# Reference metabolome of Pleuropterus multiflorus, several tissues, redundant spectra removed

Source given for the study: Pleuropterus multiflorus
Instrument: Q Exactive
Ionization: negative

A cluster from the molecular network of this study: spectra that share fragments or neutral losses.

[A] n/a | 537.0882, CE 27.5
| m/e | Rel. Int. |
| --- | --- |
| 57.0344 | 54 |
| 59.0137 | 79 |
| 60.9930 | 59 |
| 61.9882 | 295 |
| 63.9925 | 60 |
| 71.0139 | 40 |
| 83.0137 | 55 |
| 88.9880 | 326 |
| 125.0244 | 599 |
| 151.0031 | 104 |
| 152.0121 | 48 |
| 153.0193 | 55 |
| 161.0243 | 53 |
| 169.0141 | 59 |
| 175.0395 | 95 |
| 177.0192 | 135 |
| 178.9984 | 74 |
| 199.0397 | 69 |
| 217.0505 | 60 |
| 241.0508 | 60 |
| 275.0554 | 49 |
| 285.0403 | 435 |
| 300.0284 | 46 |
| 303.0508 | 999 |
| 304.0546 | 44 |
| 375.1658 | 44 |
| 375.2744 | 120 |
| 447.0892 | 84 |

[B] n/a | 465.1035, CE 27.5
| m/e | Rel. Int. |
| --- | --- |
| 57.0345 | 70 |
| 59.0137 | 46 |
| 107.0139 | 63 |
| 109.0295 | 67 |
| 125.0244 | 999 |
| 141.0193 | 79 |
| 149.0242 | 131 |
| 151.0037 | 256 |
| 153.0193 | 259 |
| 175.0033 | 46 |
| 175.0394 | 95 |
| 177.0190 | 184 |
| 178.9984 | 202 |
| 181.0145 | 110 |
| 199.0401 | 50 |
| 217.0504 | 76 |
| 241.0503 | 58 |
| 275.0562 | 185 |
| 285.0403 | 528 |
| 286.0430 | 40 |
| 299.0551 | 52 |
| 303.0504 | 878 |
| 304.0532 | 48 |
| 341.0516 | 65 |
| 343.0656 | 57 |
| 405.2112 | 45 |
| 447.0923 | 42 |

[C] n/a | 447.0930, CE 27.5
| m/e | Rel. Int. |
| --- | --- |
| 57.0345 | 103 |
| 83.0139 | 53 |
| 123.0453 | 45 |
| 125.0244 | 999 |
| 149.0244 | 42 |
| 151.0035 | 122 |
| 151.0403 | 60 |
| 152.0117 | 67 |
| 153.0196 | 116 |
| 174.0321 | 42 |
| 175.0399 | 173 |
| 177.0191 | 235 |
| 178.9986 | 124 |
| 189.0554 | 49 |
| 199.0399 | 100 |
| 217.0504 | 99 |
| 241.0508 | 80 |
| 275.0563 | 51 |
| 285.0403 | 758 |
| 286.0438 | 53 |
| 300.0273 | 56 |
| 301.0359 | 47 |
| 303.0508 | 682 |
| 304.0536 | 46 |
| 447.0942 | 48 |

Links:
A - B: 71.9847 (+C2O3)
B - C: 18.0105 (+H2O)

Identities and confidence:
B: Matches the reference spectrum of Taxifolin 7-glucoside. Formula C21H22O12, ion [M-H]-, structure O=C1c2c(O)cc(OC3OC(CO)C(O)C(O)C3O)cc2OC(c2ccc(O)c(O)c2)C1O. Regioisomers cannot be ruled out by MS2. Class: Phenylpropanoids and polyketides / Flavonoids.
A: Ion formula C23H21O15-; adduct and structure open. Likely class: Flavonoids. (p = 0.99)
C: Likely formula C21H20O11 ([M-H]-, ion C21H19O11-).
